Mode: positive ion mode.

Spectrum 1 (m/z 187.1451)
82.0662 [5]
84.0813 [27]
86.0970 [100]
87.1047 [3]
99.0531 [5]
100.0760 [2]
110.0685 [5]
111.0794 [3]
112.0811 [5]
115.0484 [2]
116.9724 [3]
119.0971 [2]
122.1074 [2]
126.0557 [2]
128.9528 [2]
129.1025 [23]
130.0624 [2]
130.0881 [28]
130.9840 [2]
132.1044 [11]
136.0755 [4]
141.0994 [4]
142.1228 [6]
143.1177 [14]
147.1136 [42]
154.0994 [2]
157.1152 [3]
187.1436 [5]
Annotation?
Composition C9H19N2O2+; not identified further. Estimated probability 0.97. Elutes at 37 s.
Peaks: 82.0662 C5H8N+ | 84.0813 C5H10N+ | 86.0970 C5H12N+ | 129.1025 C6H13N2O+ loss of C3H6O | 142.1228 C8H16NO+ loss of CH3NO | 143.1177 C7H15N2O+ loss of C2H4O | 147.1136 C6H15N2O2+ loss of C3H4 | 187.1436 C9H19N2O2+ (precursor)

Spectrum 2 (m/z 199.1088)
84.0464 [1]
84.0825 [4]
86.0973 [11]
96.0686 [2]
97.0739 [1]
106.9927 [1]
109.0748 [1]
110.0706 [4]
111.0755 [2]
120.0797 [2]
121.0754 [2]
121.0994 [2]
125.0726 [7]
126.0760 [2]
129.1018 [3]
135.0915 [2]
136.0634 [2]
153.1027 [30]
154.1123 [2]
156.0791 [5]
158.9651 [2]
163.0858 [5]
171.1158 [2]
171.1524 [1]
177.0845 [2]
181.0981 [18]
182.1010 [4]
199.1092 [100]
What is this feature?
Composition C9H15N2O3+; not identified further. Estimated probability 0.99. Elutes at 38 s.
Peaks: 86.0973 C5H12N+ | 121.0754 C7H9N2+ loss of C2H6O3 | 129.1018 C6H13N2O+ loss of C3H2O2 | 135.0915 C8H11N2+ loss of CH2O2 + H2O | 153.1027 C8H13N2O+ loss of CH2O2 | 163.0858 C9H11N2O+ loss of 2 H2O | 181.0981 C9H13N2O2+ loss of H2O | 199.1092 C9H15N2O3+ (precursor)

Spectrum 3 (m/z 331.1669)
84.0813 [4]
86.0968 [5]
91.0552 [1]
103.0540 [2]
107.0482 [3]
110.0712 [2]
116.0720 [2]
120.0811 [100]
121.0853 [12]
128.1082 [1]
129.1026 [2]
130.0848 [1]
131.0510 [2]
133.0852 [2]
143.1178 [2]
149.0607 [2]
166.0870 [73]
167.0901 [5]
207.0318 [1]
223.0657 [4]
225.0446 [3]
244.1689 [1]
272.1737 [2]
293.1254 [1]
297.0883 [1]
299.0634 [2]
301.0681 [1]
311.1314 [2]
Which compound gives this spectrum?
Composition C18H23N2O4+; not identified further. Class: Carboxylic acids and derivatives. Estimated probability 1.00. Elutes at 41 s.
Peaks: 84.0813 C5H10N+ | 86.0968 C5H12N+ | 120.0811 C8H10N+ | 166.0870 C9H12NO2+

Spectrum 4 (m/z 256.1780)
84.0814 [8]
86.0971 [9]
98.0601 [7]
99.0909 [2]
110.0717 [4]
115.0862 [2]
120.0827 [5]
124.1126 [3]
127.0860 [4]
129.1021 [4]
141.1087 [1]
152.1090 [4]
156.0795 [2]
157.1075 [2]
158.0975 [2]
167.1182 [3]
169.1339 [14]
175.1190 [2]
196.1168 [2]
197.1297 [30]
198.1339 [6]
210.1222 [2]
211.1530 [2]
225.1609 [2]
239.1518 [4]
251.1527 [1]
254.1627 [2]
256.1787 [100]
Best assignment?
Likely formula C11H21N5O2 ([M+H]+, ion C11H22N5O2+). Class: Carboxylic acids and derivatives. Estimated probability 0.90. Elutes at 43 s.
Structure candidates for C11H21N5O2 [M+H]+, most likely first: CC(C)C1NC(=O)C(CCCNC(=N)N)NC1=O (in silico) 11% | none of these 89%
Peaks: 84.0814 C5H10N+ | 86.0971 C5H12N+ | 98.0601 C5H8NO+ | 99.0909 C5H11N2+ | 110.0717 C5H8N3+ | 115.0862 C5H11N2O+ | 124.1126 C8H14N+ | 127.0860 C6H11N2O+ | 129.1021 C6H13N2O+ | 167.1182 C9H15N2O+ loss of C2H7N3O | 169.1339 C9H17N2O+ loss of C2H5N3O | 175.1190 C6H15N4O2+ loss of C5H7N | 197.1297 C10H17N2O2+ loss of CH5N3 | 239.1518 C11H19N4O2+ loss of NH3 | 256.1787 C11H22N5O2+ (precursor)

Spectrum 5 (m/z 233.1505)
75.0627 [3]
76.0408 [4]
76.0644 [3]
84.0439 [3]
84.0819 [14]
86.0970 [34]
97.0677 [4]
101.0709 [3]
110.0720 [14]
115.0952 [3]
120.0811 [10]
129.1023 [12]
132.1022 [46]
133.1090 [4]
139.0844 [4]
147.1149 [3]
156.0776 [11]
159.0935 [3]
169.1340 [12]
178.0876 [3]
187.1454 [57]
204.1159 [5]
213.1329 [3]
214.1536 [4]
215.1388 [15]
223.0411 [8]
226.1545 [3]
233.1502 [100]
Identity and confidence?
Likely formula C10H20N2O4 ([M+H]+, ion C10H21N2O4+). Estimated probability 0.96. Elutes at 45 s.
Structure candidates for C10H20N2O4 [M+H]+, most likely first: Threonylleucine, CC(C)CC(NC(=O)C(N)C(C)O)C(=O)O 6% | Thr-Ile, CCC(C)C(NC(=O)C(N)C(C)O)C(=O)O 4% | none of these 90%
Peaks: 84.0439 C4H6NO+ | 84.0819 C5H10N+ | 86.0970 C5H12N+ | 101.0709 C4H9N2O+ | 120.0811 C8H10N+ | 129.1023 C6H13N2O+ | 132.1022 C6H14NO2+ | 169.1340 C9H17N2O+ loss of CH2O2 + H2O | 187.1454 C9H19N2O2+ loss of CH2O2 | 215.1388 C10H19N2O3+ loss of H2O | 233.1502 C10H21N2O4+ (precursor)

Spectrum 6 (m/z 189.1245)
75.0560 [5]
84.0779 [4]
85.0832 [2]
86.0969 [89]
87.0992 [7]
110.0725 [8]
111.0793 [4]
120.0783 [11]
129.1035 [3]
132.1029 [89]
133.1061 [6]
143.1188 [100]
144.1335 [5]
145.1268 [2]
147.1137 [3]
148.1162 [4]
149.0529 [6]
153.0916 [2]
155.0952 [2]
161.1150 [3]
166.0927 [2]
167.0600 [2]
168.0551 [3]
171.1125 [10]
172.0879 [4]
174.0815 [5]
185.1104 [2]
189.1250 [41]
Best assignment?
Likely formula C8H16N2O3 ([M+H]+, ion C8H17N2O3+). Class: Carboxylic acids and derivatives. Estimated probability 0.96. Elutes at 46 s.
Structure candidates for C8H16N2O3 [M+H]+, most likely first: Gly-Ile, CCC(C)C(NC(=O)CN)C(=O)O 17% | none of these 83%
Peaks: 75.0560 C2H7N2O+ | 86.0969 C5H12N+ | 132.1029 C6H14NO2+ loss of C2H3NO | 143.1188 C7H15N2O+ loss of CH2O2 | 171.1125 C8H15N2O2+ loss of H2O | 189.1250 C8H17N2O3+ (precursor)

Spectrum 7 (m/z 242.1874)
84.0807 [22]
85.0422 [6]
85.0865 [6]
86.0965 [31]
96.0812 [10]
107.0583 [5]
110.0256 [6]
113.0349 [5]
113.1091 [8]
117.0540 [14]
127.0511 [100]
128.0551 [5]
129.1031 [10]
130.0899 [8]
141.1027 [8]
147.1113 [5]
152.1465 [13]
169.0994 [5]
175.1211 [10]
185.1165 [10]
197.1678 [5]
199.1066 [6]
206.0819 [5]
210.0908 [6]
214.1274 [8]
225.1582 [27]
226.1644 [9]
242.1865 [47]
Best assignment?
Composition C12H24N3O2+; not identified further. Estimated probability 0.97. Elutes at 48 s.
Peaks: 84.0807 C5H10N+ | 86.0965 C5H12N+ | 96.0812 C6H10N+ | 113.0349 C4H5N2O2+ | 127.0511 C5H7N2O2+ | 129.1031 C6H13N2O+ | 141.1027 C7H13N2O+ | 242.1865 C12H24N3O2+ (precursor)

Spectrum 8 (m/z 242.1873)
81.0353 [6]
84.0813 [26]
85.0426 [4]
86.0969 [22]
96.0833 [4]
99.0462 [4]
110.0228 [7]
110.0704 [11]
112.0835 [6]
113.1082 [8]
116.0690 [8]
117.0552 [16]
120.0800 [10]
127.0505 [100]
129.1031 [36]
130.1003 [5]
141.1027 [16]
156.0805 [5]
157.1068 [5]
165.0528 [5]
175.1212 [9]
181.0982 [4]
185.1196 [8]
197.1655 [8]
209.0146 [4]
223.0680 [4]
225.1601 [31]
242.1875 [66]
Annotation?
Composition C12H24N3O2+; not identified further. Estimated probability 0.97. Elutes at 50 s.
Peaks: 84.0813 C5H10N+ | 86.0969 C5H12N+ | 110.0228 C5H4NO2+ | 113.1082 C6H13N2+ | 120.0800 C8H10N+ | 127.0505 C5H7N2O2+ | 129.1031 C6H13N2O+ | 141.1027 C7H13N2O+ | 197.1655 C11H21N2O+ loss of CH3NO | 225.1601 C12H21N2O2+ loss of NH3 | 242.1875 C12H24N3O2+ (precursor)

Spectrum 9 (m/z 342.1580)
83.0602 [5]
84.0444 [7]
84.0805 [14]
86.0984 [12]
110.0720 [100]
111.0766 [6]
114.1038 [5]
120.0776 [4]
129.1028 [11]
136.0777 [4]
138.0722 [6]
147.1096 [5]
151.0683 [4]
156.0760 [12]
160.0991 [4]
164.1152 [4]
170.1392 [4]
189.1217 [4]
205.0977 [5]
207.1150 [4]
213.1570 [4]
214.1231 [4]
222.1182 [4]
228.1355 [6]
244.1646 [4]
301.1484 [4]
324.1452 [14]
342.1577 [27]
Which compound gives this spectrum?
Composition C17H20N5O3+; not identified further. Estimated probability 0.94. Elutes at 52 s.
Peaks: 83.0602 C4H7N2+ | 84.0444 C4H6NO+ | 84.0805 C5H10N+ | 110.0720 C5H8N3+ | 129.1028 C6H13N2O+ | 205.0977 C11H13N2O2+ | 324.1452 C17H18N5O2+ loss of H2O | 342.1577 C17H20N5O3+ (precursor)

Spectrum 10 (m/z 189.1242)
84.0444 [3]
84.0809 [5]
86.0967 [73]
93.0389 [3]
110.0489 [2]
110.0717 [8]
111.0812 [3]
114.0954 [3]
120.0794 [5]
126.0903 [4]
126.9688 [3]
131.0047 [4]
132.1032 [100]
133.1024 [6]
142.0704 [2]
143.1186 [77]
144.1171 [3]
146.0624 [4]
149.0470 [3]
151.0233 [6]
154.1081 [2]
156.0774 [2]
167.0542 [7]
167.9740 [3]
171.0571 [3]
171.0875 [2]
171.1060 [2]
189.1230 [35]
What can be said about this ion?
Likely formula C8H16N2O3 ([M+H]+, ion C8H17N2O3+). Class: Carboxylic acids and derivatives. Estimated probability 0.95. Elutes at 53 s.
Structure candidates for C8H16N2O3 [M+H]+, most likely first: Gly-Ile, CCC(C)C(NC(=O)CN)C(=O)O 17% | none of these 83%
Peaks: 84.0809 C5H10N+ | 86.0967 C5H12N+ | 132.1032 C6H14NO2+ loss of C2H3NO | 143.1186 C7H15N2O+ loss of CH2O2 | 189.1230 C8H17N2O3+ (precursor)

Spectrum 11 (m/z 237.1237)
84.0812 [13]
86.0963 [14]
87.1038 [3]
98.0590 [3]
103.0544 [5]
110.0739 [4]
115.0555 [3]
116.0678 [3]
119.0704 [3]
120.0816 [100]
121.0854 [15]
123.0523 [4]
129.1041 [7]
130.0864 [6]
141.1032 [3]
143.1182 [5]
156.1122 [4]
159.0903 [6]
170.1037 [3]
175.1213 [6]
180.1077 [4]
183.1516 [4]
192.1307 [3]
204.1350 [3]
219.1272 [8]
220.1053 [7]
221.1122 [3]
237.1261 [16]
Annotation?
Likely formula C12H16N2O3 ([M+H]+, ion C12H17N2O3+). Estimated probability 0.94. Elutes at 56 s.
Peaks: 84.0812 C5H10N+ | 86.0963 C5H12N+ | 103.0544 C8H7+ | 120.0816 C8H10N+ | 130.0864 C6H12NO2+ | 237.1261 C12H17N2O3+ (precursor)

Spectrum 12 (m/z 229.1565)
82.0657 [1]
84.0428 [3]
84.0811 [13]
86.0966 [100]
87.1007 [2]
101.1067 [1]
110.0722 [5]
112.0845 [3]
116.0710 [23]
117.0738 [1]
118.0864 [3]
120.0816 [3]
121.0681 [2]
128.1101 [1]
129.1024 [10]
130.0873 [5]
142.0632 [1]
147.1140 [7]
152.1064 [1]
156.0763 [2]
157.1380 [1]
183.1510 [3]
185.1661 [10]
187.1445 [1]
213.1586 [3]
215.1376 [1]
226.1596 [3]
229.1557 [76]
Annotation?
Level 3: related to the [M+H]+ ion of H-Leu-Ile-OH, CCC(C)C(NC(=O)C(N)CC(C)C)C(=O)O, with -CH4 (-16.0313 Da). That gives C11H20N2O3 ([M+H]+). Treat the relationship as a lead only. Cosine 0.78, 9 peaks. Elutes at 57 s.
Peaks: 84.0811 C5H10N+ | 86.0966 C5H12N+ | 116.0710 C5H10NO2+ | 120.0816 C8H10N+ | 129.1024 C6H13N2O+ | 130.0873 C6H12NO2+ loss of C5H9NO | 185.1661 C10H21N2O+ loss of CO2 | 229.1557 C11H21N2O3+ (precursor)

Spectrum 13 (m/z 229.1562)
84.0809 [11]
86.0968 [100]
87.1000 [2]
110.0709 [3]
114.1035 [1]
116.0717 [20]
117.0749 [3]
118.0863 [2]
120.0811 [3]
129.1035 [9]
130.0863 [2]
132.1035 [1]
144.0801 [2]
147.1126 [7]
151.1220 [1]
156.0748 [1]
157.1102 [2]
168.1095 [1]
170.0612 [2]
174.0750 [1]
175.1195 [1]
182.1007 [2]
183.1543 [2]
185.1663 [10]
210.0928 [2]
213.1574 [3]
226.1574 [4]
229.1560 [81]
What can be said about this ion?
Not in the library, but it fragments like H-Leu-Ile-OH (CCC(C)C(NC(=O)C(N)CC(C)C)C(=O)O) offset by -16.0313 = -CH4. That gives C11H20N2O3 ([M+H]+). The scaffold is a hypothesis. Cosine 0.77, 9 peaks. Elutes at 58 s.
Peaks: 84.0809 C5H10N+ | 86.0968 C5H12N+ | 116.0717 C5H10NO2+ | 120.0811 C8H10N+ | 129.1035 C6H13N2O+ | 130.0863 C6H12NO2+ loss of C5H9NO | 185.1663 C10H21N2O+ loss of CO2 | 229.1560 C11H21N2O3+ (precursor)

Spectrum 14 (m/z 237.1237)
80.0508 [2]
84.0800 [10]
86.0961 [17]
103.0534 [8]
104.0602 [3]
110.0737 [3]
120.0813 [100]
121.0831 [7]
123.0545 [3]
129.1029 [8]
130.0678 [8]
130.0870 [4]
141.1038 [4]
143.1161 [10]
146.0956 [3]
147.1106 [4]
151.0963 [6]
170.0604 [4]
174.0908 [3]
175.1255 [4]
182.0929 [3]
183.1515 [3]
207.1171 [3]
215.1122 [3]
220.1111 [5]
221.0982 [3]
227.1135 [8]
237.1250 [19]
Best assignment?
Likely formula C12H16N2O3 ([M+H]+, ion C12H17N2O3+). Class: Carboxylic acids and derivatives. Estimated probability 0.93. Elutes at 58 s.
Peaks: 84.0800 C5H10N+ | 86.0961 C5H12N+ | 120.0813 C8H10N+ | 129.1029 C6H13N2O+ | 130.0870 C6H12NO2+ | 170.0604 C11H8NO+ loss of CH9NO2 | 237.1250 C12H17N2O3+ (precursor)

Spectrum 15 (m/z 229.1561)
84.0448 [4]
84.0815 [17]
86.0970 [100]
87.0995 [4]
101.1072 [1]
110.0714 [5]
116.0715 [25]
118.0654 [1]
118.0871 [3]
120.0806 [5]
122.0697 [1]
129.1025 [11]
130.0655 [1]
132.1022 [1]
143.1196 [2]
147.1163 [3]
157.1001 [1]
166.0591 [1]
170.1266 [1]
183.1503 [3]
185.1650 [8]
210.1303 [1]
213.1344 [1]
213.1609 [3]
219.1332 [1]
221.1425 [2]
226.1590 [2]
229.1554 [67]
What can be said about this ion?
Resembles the [M+H]+ spectrum of Leu-Glu (CC(C)CC(N)C(=O)NC(CCC(=O)O)C(=O)O, m/z 261.1445); the precursor differs by -O2. Ion C11H21N2O3+, neutral C11H20N2O3. Treat the relationship as a lead only. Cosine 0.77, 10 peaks. Elutes at 59 s.
Peaks: 84.0448 C4H6NO+ | 84.0815 C5H10N+ | 86.0970 C5H12N+ | 116.0715 C5H10NO2+ | 118.0871 C5H12NO2+ | 129.1025 C6H13N2O+ | 183.1503 C10H19N2O+ loss of CH2O2 | 229.1554 C11H21N2O3+ (precursor)

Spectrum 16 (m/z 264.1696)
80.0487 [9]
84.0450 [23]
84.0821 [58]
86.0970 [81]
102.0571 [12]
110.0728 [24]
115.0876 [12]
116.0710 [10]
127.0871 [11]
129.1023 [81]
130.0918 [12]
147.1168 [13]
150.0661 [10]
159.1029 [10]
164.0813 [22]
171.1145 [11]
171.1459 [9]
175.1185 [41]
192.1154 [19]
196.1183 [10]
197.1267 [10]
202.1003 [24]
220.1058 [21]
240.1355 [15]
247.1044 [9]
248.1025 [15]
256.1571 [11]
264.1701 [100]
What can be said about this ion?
Composition C12H23N3NaO2+; not identified further. This ion alone may not settle the call. Estimated probability 0.92. Elutes at 61 s.
Peaks: 80.0487 C5H6N+ | 84.0450 C4H6NO+ | 86.0970 C5H12N+ | 115.0876 C5H11N2O+ | 116.0710 C5H10NO2+ | 127.0871 C6H11N2O+ | 129.1023 C6H13N2O+ | 147.1168 C11H15+ | 197.1267 C8H18N2NaO2+ loss of C4H5N | 220.1058 C9H15N3NaO2+ loss of C3H8 | 264.1701 C12H23N3NaO2+ (precursor)

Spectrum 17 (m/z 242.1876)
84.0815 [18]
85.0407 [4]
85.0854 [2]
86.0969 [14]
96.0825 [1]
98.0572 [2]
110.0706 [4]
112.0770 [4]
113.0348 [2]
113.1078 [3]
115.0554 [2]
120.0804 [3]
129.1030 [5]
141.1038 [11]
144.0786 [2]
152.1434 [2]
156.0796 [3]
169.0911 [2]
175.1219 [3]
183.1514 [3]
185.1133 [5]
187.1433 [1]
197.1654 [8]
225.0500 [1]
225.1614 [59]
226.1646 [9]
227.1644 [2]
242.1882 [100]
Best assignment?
Likely formula C12H23N3O2 ([M+H]+, ion C12H24N3O2+). Estimated probability 0.72. Elutes at 63 s.
Structure candidates for C12H23N3O2 [M+H]+, most likely first: 3-(4-aminobutyl)-6-(2-methylpropyl)piperazine-2,5-dione, CC(C)CC1NC(=O)C(CCCCN)NC1=O 40% | 3-(4-aminobutyl)-6-[(2S)-butan-2-yl]piperazine-2,5-dione, CCC(C)C1NC(=O)C(CCCCN)NC1=O (in silico) 10% | none of these 50%
Peaks: 84.0815 C5H10N+ | 85.0407 C3H5N2O+ | 86.0969 C5H12N+ | 110.0706 C5H8N3+ | 113.1078 C6H13N2+ | 120.0804 C8H10N+ | 129.1030 C6H13N2O+ | 197.1654 C11H21N2O+ loss of CH3NO | 225.1614 C12H21N2O2+ loss of NH3 | 242.1882 C12H24N3O2+ (precursor)

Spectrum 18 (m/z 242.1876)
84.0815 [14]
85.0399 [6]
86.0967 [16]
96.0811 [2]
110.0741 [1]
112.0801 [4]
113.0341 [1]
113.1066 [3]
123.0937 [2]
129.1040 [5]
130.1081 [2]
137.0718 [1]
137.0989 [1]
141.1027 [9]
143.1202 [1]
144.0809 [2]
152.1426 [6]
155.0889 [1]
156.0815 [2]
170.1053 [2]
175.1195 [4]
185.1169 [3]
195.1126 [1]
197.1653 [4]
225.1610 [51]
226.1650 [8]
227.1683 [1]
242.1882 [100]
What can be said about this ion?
Likely formula C12H23N3O2 ([M+H]+, ion C12H24N3O2+). Estimated probability 0.72. Elutes at 64 s.
Structure candidates for C12H23N3O2 [M+H]+, most likely first: 3-(4-aminobutyl)-6-(2-methylpropyl)piperazine-2,5-dione, CC(C)CC1NC(=O)C(CCCCN)NC1=O 40% | 3-(4-aminobutyl)-6-[(2S)-butan-2-yl]piperazine-2,5-dione, CCC(C)C1NC(=O)C(CCCCN)NC1=O (in silico) 10% | none of these 50%
Peaks: 84.0815 C5H10N+ | 85.0399 C3H5N2O+ | 86.0967 C5H12N+ | 113.1066 C6H13N2+ | 141.1027 C7H13N2O+ | 197.1653 C11H21N2O+ loss of CH3NO | 225.1610 C12H21N2O2+ loss of NH3 | 242.1882 C12H24N3O2+ (precursor)

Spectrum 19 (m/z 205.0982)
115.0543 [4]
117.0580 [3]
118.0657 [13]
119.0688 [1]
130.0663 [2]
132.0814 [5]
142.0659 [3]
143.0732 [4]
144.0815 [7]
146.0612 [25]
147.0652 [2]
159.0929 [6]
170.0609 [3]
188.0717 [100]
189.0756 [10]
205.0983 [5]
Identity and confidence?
Tryptophan, C11H12N2O2, [M+H]+, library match (level 2). SMILES NC(Cc1c[nH]c2ccccc12)C(=O)O Could also be O=C(O)CNCc1c[nH]c2ccccc12. Belongs to Organoheterocyclic compounds > Indoles and derivatives. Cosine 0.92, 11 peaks. Elutes at 68 s.
Peaks: 115.0543 C9H7+ loss of C2H6N2O2 | 118.0657 C8H8N+ loss of C3H5NO2 | 130.0663 C9H8N+ loss of C2H5NO2 | 132.0814 C9H10N+ loss of C2H3NO2 | 142.0659 C10H8N+ loss of CH5NO2 | 144.0815 C10H10N+ loss of CH3NO2 | 146.0612 C9H8NO+ loss of C2H5NO | 159.0929 C10H11N2+ loss of CH2O2 | 170.0609 C11H8NO+ loss of H2O + NH3 | 188.0717 C11H10NO2+ loss of NH3 | 205.0983 C11H13N2O2+ (precursor)

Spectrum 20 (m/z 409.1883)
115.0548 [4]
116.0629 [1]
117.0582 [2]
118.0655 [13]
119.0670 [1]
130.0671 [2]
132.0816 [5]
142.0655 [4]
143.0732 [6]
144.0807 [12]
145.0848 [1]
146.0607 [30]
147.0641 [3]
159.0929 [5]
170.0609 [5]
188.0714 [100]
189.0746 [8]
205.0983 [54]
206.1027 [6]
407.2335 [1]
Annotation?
Composition C22H25N4O4+; not identified further. Class: Indoles and derivatives. Estimated probability 0.99. Elutes at 72 s.
Peaks: 118.0655 C8H8N+ | 132.0816 C9H10N+ | 144.0807 C10H10N+ | 146.0607 C9H8NO+ | 159.0929 C10H11N2+ | 170.0609 C11H8NO+ | 188.0714 C11H10NO2+ | 205.0983 C11H13N2O2+

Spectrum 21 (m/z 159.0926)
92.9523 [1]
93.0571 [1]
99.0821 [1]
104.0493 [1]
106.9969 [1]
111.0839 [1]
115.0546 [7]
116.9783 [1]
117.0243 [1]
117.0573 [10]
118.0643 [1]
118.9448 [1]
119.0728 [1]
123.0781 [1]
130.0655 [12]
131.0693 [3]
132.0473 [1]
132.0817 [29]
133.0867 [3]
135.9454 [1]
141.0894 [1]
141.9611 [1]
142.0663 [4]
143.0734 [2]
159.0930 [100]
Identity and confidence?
Likely formula C10H10N2 ([M+H]+, ion C10H11N2+). Class: Indoles and derivatives. Estimated probability 0.91. Elutes at 75 s.
Structure candidates for C10H10N2 [M+H]+, most likely first: 1,2,3,4-tetrahydropyrrolo[2,3-b]indole, c1ccc2c3c([nH]c2c1)NCC3 39% | 3-(aziridin-2-yl)-1H-indole, c1ccc2c(C3CN3)c[nH]c2c1 10% | 2-(1H-indol-3-yl)ethanimine, N=CCc1c[nH]c2ccccc12 6% | none of these 45%
Peaks: 115.0546 C9H7+ loss of CH4N2 | 117.0573 C8H7N+• | 130.0655 C9H8N+ loss of CH3N | 132.0817 C9H10N+ loss of HCN | 142.0663 C10H8N+ loss of NH3 | 159.0930 C10H11N2+ (precursor)

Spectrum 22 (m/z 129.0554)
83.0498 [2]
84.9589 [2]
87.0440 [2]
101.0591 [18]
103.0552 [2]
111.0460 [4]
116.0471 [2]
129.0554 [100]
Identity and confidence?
Composition C6H9O3+; not identified further. Estimated probability 1.00. Elutes at 75 s.
Peaks: 83.0498 C5H7O+ loss of CH2O2 | 87.0440 C4H7O2+ loss of C2H2O | 101.0591 C5H9O2+ loss of CO | 129.0554 C6H9O3+ (precursor)

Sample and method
Source: Paraeggerthella hongkongensis
Acquired on: maXis
Preparation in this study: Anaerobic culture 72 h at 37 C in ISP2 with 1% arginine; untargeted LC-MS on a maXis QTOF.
This injection: medium: ISP2 with 1% arginine; time: 72 h; strain: RC22A; method: maXis; setting: anaerobic, 37 C
Data set: UCSF E lenta cultures of 30 isolates
